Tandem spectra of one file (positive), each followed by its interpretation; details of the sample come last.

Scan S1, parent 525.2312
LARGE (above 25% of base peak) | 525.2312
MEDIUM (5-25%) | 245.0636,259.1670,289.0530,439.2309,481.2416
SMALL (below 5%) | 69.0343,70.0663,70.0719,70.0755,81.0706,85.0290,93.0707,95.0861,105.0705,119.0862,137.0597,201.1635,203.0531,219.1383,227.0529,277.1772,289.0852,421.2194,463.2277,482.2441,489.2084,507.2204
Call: Ion C24H38NaO11+, likely [M+Na]+ of C24H38O11; structure open. CE 27.5.
Peaks: 69.0343 C4H5O+; 81.0706 C6H9+; 85.0290 C4H5O2+; 93.0707 C7H9+; 95.0861 C7H11+; 105.0705 C8H9+; 119.0862 C9H11+; 137.0597 C8H9O2+; 201.1635 C15H21+; 203.0531 C6H12NaO6+; 219.1383 C14H19O2+; 227.0529 C8H12NaO6+; 245.0636 C8H14NaO7+; 259.1670 C15H24NaO2+; 277.1772 C15H26NaO3+; 289.0530 C9H14NaO9+; 421.2194 C21H34NaO7+; 439.2309 C21H36NaO8+ (C3H2O3 lost); 481.2416 C23H38NaO9+ (CO2 lost); 507.2204 C24H36NaO10+ (H2O lost); 525.2312 C24H38NaO11+ (precursor)

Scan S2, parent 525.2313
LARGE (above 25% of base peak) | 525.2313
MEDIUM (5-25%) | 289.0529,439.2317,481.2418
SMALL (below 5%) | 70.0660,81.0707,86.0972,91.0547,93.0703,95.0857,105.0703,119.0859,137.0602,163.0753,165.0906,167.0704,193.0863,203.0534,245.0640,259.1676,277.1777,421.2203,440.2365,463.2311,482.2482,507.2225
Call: Ion C24H38NaO11+, likely [M+Na]+ of C24H38O11; structure open. CE 27.5.
Peaks: 81.0707 C6H9+; 93.0703 C7H9+; 105.0703 C8H9+; 119.0859 C9H11+; 137.0602 C8H9O2+; 165.0906 C10H13O2+; 167.0704 C9H11O3+; 193.0863 C11H13O3+; 245.0640 C8H14NaO7+; 259.1676 C15H24NaO2+; 277.1777 C15H26NaO3+; 289.0529 C9H14NaO9+; 421.2203 C21H34NaO7+; 439.2317 C21H36NaO8+ (C3H2O3 lost); 463.2311 C23H36NaO8+ (CH2O3 lost); 481.2418 C23H38NaO9+ (CO2 lost); 507.2225 C24H36NaO10+ (H2O lost); 525.2313 C24H38NaO11+ (precursor)

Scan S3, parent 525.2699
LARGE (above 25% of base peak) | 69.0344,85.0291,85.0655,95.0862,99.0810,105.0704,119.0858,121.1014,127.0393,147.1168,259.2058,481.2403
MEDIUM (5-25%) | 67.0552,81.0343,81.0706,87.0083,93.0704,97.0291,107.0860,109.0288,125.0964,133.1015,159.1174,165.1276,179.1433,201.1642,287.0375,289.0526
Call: Ion formula C27H41O10+; adduct and structure open. CE 27.5.
Peaks: 67.0552 C5H7+; 69.0344 C4H5O+; 81.0343 C5H5O+; 81.0706 C6H9+; 85.0291 C4H5O2+; 85.0655 C5H9O+; 87.0083 C3H3O3+; 93.0704 C7H9+; 95.0862 C7H11+; 97.0291 C5H5O2+; 99.0810 C6H11O+; 105.0704 C8H9+; 107.0860 C8H11+; 109.0288 C6H5O2+; 119.0858 C9H11+; 121.1014 C9H13+; 125.0964 C8H13O+; 127.0393 C6H7O3+; 133.1015 C10H13+; 147.1168 C11H15+; 159.1174 C12H15+; 165.1276 C11H17O+; 179.1433 C12H19O+; 201.1642 C15H21+; 259.2058 C18H27O+

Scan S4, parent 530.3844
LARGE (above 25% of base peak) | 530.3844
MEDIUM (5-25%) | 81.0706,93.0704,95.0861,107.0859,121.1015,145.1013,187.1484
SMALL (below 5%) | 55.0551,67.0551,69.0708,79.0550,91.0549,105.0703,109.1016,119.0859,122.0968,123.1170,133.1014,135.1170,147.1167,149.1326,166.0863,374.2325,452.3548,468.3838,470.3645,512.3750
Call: Ion formula C32H52NO5+; adduct and structure open. CE 27.5.
Peaks: 55.0551 C4H7+; 67.0551 C5H7+; 69.0708 C5H9+; 79.0550 C6H7+; 81.0706 C6H9+; 91.0549 C7H7+; 93.0704 C7H9+; 95.0861 C7H11+; 105.0703 C8H9+; 107.0859 C8H11+; 109.1016 C8H13+; 119.0859 C9H11+; 121.1015 C9H13+; 123.1170 C9H15+; 133.1014 C10H13+; 135.1170 C10H15+; 145.1013 C11H13+; 147.1167 C11H15+; 149.1326 C11H17+; 166.0863 C9H12NO2+; 187.1484 C14H19+; 374.2325 C22H32NO4+; 452.3548 C30H46NO2+ (C2H6O3 lost); 468.3838 C31H50NO2+ (CH2O3 lost); 470.3645 C30H48NO3+ (C2H4O2 lost); 512.3750 C32H50NO4+ (H2O lost); 530.3844 C32H52NO5+ (precursor)

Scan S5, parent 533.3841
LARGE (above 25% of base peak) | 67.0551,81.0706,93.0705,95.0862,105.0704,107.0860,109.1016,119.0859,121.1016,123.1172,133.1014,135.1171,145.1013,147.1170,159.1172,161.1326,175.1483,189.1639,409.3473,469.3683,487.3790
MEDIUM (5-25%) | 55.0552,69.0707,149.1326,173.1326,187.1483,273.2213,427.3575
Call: Ion formula C32H53O6+; adduct and structure open. CE 27.5.
Peaks: 55.0552 C4H7+; 67.0551 C5H7+; 69.0707 C5H9+; 81.0706 C6H9+; 93.0705 C7H9+; 95.0862 C7H11+; 105.0704 C8H9+; 107.0860 C8H11+; 109.1016 C8H13+; 119.0859 C9H11+; 121.1016 C9H13+; 123.1172 C9H15+; 133.1014 C10H13+; 135.1171 C10H15+; 145.1013 C11H13+; 147.1170 C11H15+; 149.1326 C11H17+; 159.1172 C12H15+; 161.1326 C12H17+; 173.1326 C13H17+; 175.1483 C13H19+; 187.1483 C14H19+; 189.1639 C14H21+; 273.2213 C19H29O+; 409.3473 C29H45O+; 427.3575 C29H47O2+; 469.3683 C31H49O3+ (CH2O2 + H2O lost); 487.3790 C31H51O4+ (CH2O2 lost)

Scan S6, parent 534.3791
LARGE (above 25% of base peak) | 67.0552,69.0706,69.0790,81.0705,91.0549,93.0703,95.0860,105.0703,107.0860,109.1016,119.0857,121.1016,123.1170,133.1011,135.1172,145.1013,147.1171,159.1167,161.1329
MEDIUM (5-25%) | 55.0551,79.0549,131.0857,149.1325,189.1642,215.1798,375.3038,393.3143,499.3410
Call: Ion C31H52NO6+, likely [M+NH4]+ of C31H48O6; structure open. CE 27.5.
Peaks: 55.0551 C4H7+; 67.0552 C5H7+; 69.0706 C5H9+; 79.0549 C6H7+; 81.0705 C6H9+; 91.0549 C7H7+; 93.0703 C7H9+; 95.0860 C7H11+; 105.0703 C8H9+; 107.0860 C8H11+; 109.1016 C8H13+; 119.0857 C9H11+; 121.1016 C9H13+; 123.1170 C9H15+; 131.0857 C10H11+; 133.1011 C10H13+; 135.1172 C10H15+; 145.1013 C11H13+; 147.1171 C11H15+; 149.1325 C11H17+; 159.1167 C12H15+; 161.1329 C12H17+; 189.1642 C14H21+; 215.1798 C16H23+

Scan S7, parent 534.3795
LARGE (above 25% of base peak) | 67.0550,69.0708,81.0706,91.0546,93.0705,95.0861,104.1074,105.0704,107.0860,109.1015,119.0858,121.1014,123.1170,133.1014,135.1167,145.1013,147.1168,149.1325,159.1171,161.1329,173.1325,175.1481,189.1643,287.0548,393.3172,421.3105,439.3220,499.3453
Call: Ion formula C31H52NO6+; adduct and structure open. CE 27.5.
Peaks: 67.0550 C5H7+; 69.0708 C5H9+; 81.0706 C6H9+; 91.0546 C7H7+; 93.0705 C7H9+; 95.0861 C7H11+; 105.0704 C8H9+; 107.0860 C8H11+; 109.1015 C8H13+; 119.0858 C9H11+; 121.1014 C9H13+; 123.1170 C9H15+; 133.1014 C10H13+; 135.1167 C10H15+; 145.1013 C11H13+; 147.1168 C11H15+; 149.1325 C11H17+; 159.1171 C12H15+; 161.1329 C12H17+; 173.1325 C13H17+; 175.1481 C13H19+; 189.1643 C14H21+; 393.3172 C28H41O+; 421.3105 C29H41O2+; 439.3220 C29H43O3+ (C2H9NO3 lost)

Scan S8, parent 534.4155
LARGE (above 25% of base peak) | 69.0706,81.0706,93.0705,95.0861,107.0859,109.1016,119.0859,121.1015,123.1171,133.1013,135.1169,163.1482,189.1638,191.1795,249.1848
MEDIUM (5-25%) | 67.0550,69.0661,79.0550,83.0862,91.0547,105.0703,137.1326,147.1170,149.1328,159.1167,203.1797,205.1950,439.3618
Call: Ion formula C32H56NO5+; adduct and structure open. Likely class: Prenol lipids. CE 27.5.
Peaks: 67.0550 C5H7+; 69.0706 C5H9+; 79.0550 C6H7+; 81.0706 C6H9+; 83.0862 C6H11+; 91.0547 C7H7+; 93.0705 C7H9+; 95.0861 C7H11+; 105.0703 C8H9+; 107.0859 C8H11+; 109.1016 C8H13+; 119.0859 C9H11+; 121.1015 C9H13+; 123.1171 C9H15+; 133.1013 C10H13+; 135.1169 C10H15+; 137.1326 C10H17+; 147.1170 C11H15+; 149.1328 C11H17+; 159.1167 C12H15+; 163.1482 C12H19+; 189.1638 C14H21+; 191.1795 C14H23+; 203.1797 C15H23+; 205.1950 C15H25+; 249.1848 C16H25O2+

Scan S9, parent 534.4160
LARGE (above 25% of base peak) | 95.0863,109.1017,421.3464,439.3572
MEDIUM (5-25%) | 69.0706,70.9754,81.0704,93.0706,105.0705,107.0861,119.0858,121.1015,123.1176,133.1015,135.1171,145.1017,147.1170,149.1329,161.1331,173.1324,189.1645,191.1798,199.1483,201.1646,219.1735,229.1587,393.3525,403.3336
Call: Ion C32H56NO5+, likely [M+NH4]+ of C32H52O5; structure open. Likely class: Prenol lipids. CE 27.5.
Peaks: 69.0706 C5H9+; 81.0704 C6H9+; 93.0706 C7H9+; 95.0863 C7H11+; 105.0705 C8H9+; 107.0861 C8H11+; 109.1017 C8H13+; 119.0858 C9H11+; 121.1015 C9H13+; 123.1176 C9H15+; 133.1015 C10H13+; 135.1171 C10H15+; 145.1017 C11H13+; 147.1170 C11H15+; 149.1329 C11H17+; 161.1331 C12H17+; 173.1324 C13H17+; 189.1645 C14H21+; 191.1798 C14H23+; 199.1483 C15H19+; 201.1646 C15H21+; 229.1587 C16H21O+; 393.3525 C29H45+; 421.3464 C30H45O+; 439.3572 C30H47O2+ (C2H9NO3 lost)

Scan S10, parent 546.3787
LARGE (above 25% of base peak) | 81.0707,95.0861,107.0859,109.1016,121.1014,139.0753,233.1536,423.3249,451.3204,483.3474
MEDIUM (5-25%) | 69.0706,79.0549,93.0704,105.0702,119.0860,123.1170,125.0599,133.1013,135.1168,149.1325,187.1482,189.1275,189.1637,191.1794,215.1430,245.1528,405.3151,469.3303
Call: Ion C32H52NO6+, likely [M+NH4]+ of C32H48O6; structure open. CE 27.5.
Peaks: 69.0706 C5H9+; 79.0549 C6H7+; 81.0707 C6H9+; 93.0704 C7H9+; 95.0861 C7H11+; 105.0702 C8H9+; 107.0859 C8H11+; 109.1016 C8H13+; 119.0860 C9H11+; 121.1014 C9H13+; 123.1170 C9H15+; 125.0599 C7H9O2+; 133.1013 C10H13+; 135.1168 C10H15+; 139.0753 C8H11O2+; 149.1325 C11H17+; 187.1482 C14H19+; 189.1275 C13H17O+; 189.1637 C14H21+; 191.1794 C14H23+; 215.1430 C15H19O+; 233.1536 C15H21O2+; 405.3151 C29H41O+; 451.3204 C30H43O3+ (C2H9NO3 lost); 483.3474 C31H47O4+ (CH5NO2 lost)

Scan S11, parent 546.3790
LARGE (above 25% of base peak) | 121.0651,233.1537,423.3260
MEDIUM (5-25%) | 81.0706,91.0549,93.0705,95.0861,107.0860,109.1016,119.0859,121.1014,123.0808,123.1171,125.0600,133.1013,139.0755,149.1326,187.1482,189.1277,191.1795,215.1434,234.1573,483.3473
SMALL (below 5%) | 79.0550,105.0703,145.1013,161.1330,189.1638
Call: Ion formula C32H52NO6+; adduct and structure open. CE 27.5.
Peaks: 79.0550 C6H7+; 81.0706 C6H9+; 91.0549 C7H7+; 93.0705 C7H9+; 95.0861 C7H11+; 105.0703 C8H9+; 107.0860 C8H11+; 109.1016 C8H13+; 119.0859 C9H11+; 121.0651 C8H9O+; 121.1014 C9H13+; 123.0808 C8H11O+; 123.1171 C9H15+; 125.0600 C7H9O2+; 133.1013 C10H13+; 139.0755 C8H11O2+; 145.1013 C11H13+; 149.1326 C11H17+; 161.1330 C12H17+; 187.1482 C14H19+; 189.1277 C13H17O+; 189.1638 C14H21+; 191.1795 C14H23+; 215.1434 C15H19O+; 233.1537 C15H21O2+; 423.3260 C29H43O2+; 483.3473 C31H47O4+ (CH5NO2 lost)

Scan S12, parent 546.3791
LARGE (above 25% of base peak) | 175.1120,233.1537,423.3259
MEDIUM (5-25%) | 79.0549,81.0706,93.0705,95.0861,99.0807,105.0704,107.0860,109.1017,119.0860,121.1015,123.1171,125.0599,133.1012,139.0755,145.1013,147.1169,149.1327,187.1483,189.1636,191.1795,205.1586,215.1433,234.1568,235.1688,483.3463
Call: Ion formula C32H52NO6+; adduct and structure open. CE 27.5.
Peaks: 79.0549 C6H7+; 81.0706 C6H9+; 93.0705 C7H9+; 95.0861 C7H11+; 99.0807 C6H11O+; 105.0704 C8H9+; 107.0860 C8H11+; 109.1017 C8H13+; 119.0860 C9H11+; 121.1015 C9H13+; 123.1171 C9H15+; 125.0599 C7H9O2+; 133.1012 C10H13+; 139.0755 C8H11O2+; 145.1013 C11H13+; 147.1169 C11H15+; 149.1327 C11H17+; 175.1120 C12H15O+; 187.1483 C14H19+; 189.1636 C14H21+; 191.1795 C14H23+; 205.1586 C14H21O+; 215.1433 C15H19O+; 233.1537 C15H21O2+; 423.3259 C29H43O2+

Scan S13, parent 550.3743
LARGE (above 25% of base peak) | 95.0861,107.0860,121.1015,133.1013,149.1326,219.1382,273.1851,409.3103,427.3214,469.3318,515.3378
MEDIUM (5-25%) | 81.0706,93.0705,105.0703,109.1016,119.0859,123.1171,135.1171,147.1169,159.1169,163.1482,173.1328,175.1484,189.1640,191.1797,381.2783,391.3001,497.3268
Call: Ion formula C31H52NO7+; adduct and structure open. CE 27.5.
Peaks: 81.0706 C6H9+; 93.0705 C7H9+; 95.0861 C7H11+; 105.0703 C8H9+; 107.0860 C8H11+; 109.1016 C8H13+; 119.0859 C9H11+; 121.1015 C9H13+; 123.1171 C9H15+; 133.1013 C10H13+; 135.1171 C10H15+; 147.1169 C11H15+; 149.1326 C11H17+; 159.1169 C12H15+; 163.1482 C12H19+; 173.1328 C13H17+; 175.1484 C13H19+; 189.1640 C14H21+; 191.1797 C14H23+; 219.1382 C14H19O2+; 273.1851 C18H25O2+; 391.3001 C28H39O+; 409.3103 C28H41O2+; 427.3214 C28H43O3+; 469.3318 C30H45O4+ (CH7NO3 lost); 497.3268 C31H45O5+ (2 H2O + NH3 lost); 515.3378 C31H47O6+ (H2O + NH3 lost)

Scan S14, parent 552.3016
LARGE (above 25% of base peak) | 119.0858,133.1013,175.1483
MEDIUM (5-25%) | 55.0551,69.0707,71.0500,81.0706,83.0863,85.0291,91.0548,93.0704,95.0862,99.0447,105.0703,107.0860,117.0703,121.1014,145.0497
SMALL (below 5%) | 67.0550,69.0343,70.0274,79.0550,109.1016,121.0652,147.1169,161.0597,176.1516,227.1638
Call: Ion C25H46NO12+, likely [M+NH4]+ of C25H42O12; structure open. Likely class: Prenol lipids. CE 27.5.
Peaks: 55.0551 C4H7+; 67.0550 C5H7+; 69.0343 C4H5O+; 69.0707 C5H9+; 71.0500 C4H7O+; 81.0706 C6H9+; 83.0863 C6H11+; 85.0291 C4H5O2+; 91.0548 C7H7+; 93.0704 C7H9+; 95.0862 C7H11+; 99.0447 C5H7O2+; 105.0703 C8H9+; 107.0860 C8H11+; 117.0703 C9H9+; 119.0858 C9H11+; 121.0652 C8H9O+; 121.1014 C9H13+; 133.1013 C10H13+; 145.0497 C6H9O4+; 147.1169 C11H15+; 175.1483 C13H19+
Structure candidates for C25H42O12 [M+NH4]+, most likely first: CC1=C(C=CC(C)OC2OC(CO)C(O)C(O)C2O)C(C)(C)CC(OC2OC(CO)C(O)C(O)C2O)C1: 17%; 3-hydroxy-beta-ionol 3-[glucosyl-(1->6)-glucoside], CC1=C(C=CC(C)O)C(C)(C)CC(OC2OC(COC3OC(CO)C(O)C(O)C3O)C(O)C(O)C2O)C1: 9%; something else: 74%

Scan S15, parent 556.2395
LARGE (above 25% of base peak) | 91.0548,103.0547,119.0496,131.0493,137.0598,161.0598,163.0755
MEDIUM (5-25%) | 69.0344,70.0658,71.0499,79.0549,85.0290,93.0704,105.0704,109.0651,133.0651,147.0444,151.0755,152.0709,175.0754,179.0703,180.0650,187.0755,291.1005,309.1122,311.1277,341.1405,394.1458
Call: Ion formula C26H38NO12+; adduct and structure open. CE 27.5.
Peaks: 69.0344 C4H5O+; 71.0499 C4H7O+; 79.0549 C6H7+; 85.0290 C4H5O2+; 91.0548 C7H7+; 93.0704 C7H9+; 103.0547 C8H7+; 105.0704 C8H9+; 109.0651 C7H9O+; 119.0496 C8H7O+; 131.0493 C9H7O+; 133.0651 C9H9O+; 137.0598 C8H9O2+; 147.0444 C9H7O2+; 151.0755 C9H11O2+; 152.0709 C8H10NO2+; 161.0598 C10H9O2+; 163.0755 C10H11O2+; 175.0754 C11H11O2+; 179.0703 C10H11O3+; 187.0755 C12H11O2+

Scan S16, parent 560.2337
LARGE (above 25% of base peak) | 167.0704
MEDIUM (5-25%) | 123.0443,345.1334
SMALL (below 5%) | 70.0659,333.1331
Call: Ion C25H38NO13+, likely [M+NH4]+ of C25H34O13; structure open. CE 27.5.
Peaks: 123.0443 C7H7O2+; 167.0704 C9H11O3+; 333.1331 C18H21O6+

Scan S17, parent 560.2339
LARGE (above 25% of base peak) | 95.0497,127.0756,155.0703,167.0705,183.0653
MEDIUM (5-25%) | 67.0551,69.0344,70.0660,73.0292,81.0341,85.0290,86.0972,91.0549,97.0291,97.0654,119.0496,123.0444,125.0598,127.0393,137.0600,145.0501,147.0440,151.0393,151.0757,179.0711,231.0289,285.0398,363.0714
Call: Ion C25H38NO13+, likely [M+NH4]+ of C25H34O13; structure open. CE 27.5.
Peaks: 67.0551 C5H7+; 69.0344 C4H5O+; 73.0292 C3H5O2+; 81.0341 C5H5O+; 85.0290 C4H5O2+; 91.0549 C7H7+; 95.0497 C6H7O+; 97.0291 C5H5O2+; 97.0654 C6H9O+; 119.0496 C8H7O+; 123.0444 C7H7O2+; 125.0598 C7H9O2+; 127.0393 C6H7O3+; 127.0756 C7H11O2+; 137.0600 C8H9O2+; 145.0501 C6H9O4+; 147.0440 C9H7O2+; 151.0393 C8H7O3+; 151.0757 C9H11O2+; 155.0703 C8H11O3+; 167.0705 C9H11O3+; 179.0711 C10H11O3+; 183.0653 C9H11O4+; 231.0289 C12H7O5+; 285.0398 C15H9O6+

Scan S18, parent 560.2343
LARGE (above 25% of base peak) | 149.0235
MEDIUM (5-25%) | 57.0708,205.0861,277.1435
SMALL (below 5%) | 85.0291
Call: Ion C25H38NO13+, likely [M+NH4]+ of C25H34O13; structure open. CE 27.5.
Peaks: 57.0708 C4H9+; 149.0235 C8H5O3+; 205.0861 C12H13O3+; 277.1435 C16H21O4+

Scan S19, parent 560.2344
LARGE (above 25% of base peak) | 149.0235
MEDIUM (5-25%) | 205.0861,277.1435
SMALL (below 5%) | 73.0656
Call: Ion C25H38NO13+, likely [M+NH4]+ of C25H34O13; structure open. CE 27.5.
Peaks: 73.0656 C4H9O+; 149.0235 C8H5O3+; 205.0861 C12H13O3+; 277.1435 C16H21O4+

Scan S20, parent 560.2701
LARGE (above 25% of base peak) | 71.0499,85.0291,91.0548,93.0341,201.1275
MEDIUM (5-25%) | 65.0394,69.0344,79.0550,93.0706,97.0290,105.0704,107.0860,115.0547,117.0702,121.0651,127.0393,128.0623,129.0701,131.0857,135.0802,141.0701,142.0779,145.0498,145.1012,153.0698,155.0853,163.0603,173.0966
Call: Ion C26H42NO12+, likely [M+NH4]+ of C26H38O12; structure open. Likely class: Fatty Acyls. CE 27.5.
Peaks: 65.0394 C5H5+; 69.0344 C4H5O+; 71.0499 C4H7O+; 79.0550 C6H7+; 85.0291 C4H5O2+; 91.0548 C7H7+; 93.0341 C6H5O+; 93.0706 C7H9+; 97.0290 C5H5O2+; 105.0704 C8H9+; 107.0860 C8H11+; 115.0547 C9H7+; 117.0702 C9H9+; 121.0651 C8H9O+; 127.0393 C6H7O3+; 129.0701 C10H9+; 131.0857 C10H11+; 135.0802 C9H11O+; 141.0701 C11H9+; 145.0498 C6H9O4+; 145.1012 C11H13+; 153.0698 C12H9+; 155.0853 C12H11+; 163.0603 C6H11O5+; 173.0966 C12H13O+; 201.1275 C14H17O+
Structure candidates for C26H38O12 [M+NH4]+, most likely first: CC=CC#CC#CCC(C=CCCCO)OC1OC(CO)C(O)C(O)C1OC1OC(CO)C(O)C(O)C1O: 10%; CC=CC#CC#CC=CC(CCCCO)OC1OC(CO)C(O)C(O)C1OC1OC(CO)C(O)C(O)C1O: 8%; CC=CC#CC#CC=CCCC(CCO)OC1OC(CO)C(O)C(O)C1OC1OC(CO)C(O)C(O)C1O: 6%; something else: 76%

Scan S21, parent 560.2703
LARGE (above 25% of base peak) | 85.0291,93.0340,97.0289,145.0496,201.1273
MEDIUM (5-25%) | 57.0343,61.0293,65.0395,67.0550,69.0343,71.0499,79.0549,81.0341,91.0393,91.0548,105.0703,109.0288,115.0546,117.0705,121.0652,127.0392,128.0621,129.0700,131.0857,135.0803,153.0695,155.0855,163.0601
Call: Ion C26H42NO12+, likely [M+NH4]+ of C26H38O12; structure open. Likely class: Fatty Acyls. CE 27.5.
Peaks: 57.0343 C3H5O+; 61.0293 C2H5O2+; 65.0395 C5H5+; 67.0550 C5H7+; 69.0343 C4H5O+; 71.0499 C4H7O+; 79.0549 C6H7+; 81.0341 C5H5O+; 85.0291 C4H5O2+; 91.0393 C3H7O3+; 91.0548 C7H7+; 93.0340 C6H5O+; 97.0289 C5H5O2+; 105.0703 C8H9+; 109.0288 C6H5O2+; 115.0546 C9H7+; 117.0705 C9H9+; 121.0652 C8H9O+; 127.0392 C6H7O3+; 129.0700 C10H9+; 131.0857 C10H11+; 135.0803 C9H11O+; 145.0496 C6H9O4+; 153.0695 C12H9+; 155.0855 C12H11+; 163.0601 C6H11O5+; 201.1273 C14H17O+
Structure candidates for C26H38O12 [M+NH4]+, most likely first: CC=CC#CC#CCC(C=CCCCO)OC1OC(CO)C(O)C(O)C1OC1OC(CO)C(O)C(O)C1O: 10%; CC=CC#CC#CC=CC(CCCCO)OC1OC(CO)C(O)C(O)C1OC1OC(CO)C(O)C(O)C1O: 8%; CC=CC#CC#CC=CCCC(CCO)OC1OC(CO)C(O)C(O)C1OC1OC(CO)C(O)C(O)C1O: 6%; something else: 76%

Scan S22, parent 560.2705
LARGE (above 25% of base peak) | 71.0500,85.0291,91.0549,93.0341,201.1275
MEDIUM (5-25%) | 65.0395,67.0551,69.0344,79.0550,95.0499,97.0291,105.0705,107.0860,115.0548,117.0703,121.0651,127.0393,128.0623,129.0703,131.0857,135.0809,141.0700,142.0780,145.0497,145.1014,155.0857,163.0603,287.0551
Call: Ion C26H42NO12+, likely [M+NH4]+ of C26H38O12; structure open. Likely class: Fatty Acyls. CE 27.5.
Peaks: 65.0395 C5H5+; 67.0551 C5H7+; 69.0344 C4H5O+; 71.0500 C4H7O+; 79.0550 C6H7+; 85.0291 C4H5O2+; 91.0549 C7H7+; 93.0341 C6H5O+; 95.0499 C6H7O+; 97.0291 C5H5O2+; 105.0705 C8H9+; 107.0860 C8H11+; 115.0548 C9H7+; 117.0703 C9H9+; 121.0651 C8H9O+; 127.0393 C6H7O3+; 129.0703 C10H9+; 131.0857 C10H11+; 135.0809 C9H11O+; 141.0700 C11H9+; 145.0497 C6H9O4+; 145.1014 C11H13+; 155.0857 C12H11+; 163.0603 C6H11O5+; 201.1275 C14H17O+; 287.0551 C15H11O6+
Structure candidates for C26H38O12 [M+NH4]+, most likely first: CC=CC#CC#CCC(C=CCCCO)OC1OC(CO)C(O)C(O)C1OC1OC(CO)C(O)C(O)C1O: 10%; CC=CC#CC#CC=CC(CCCCO)OC1OC(CO)C(O)C(O)C1OC1OC(CO)C(O)C(O)C1O: 8%; CC=CC#CC#CC=CCCC(CCO)OC1OC(CO)C(O)C(O)C1OC1OC(CO)C(O)C(O)C1O: 6%; something else: 76%

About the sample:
Species named by the depositors: Platycodon grandiflorus
Acquired on: Q Exactive
Title: Reference metabolome of Platycodon grandiflorus, several tissues, redundant spectra removed
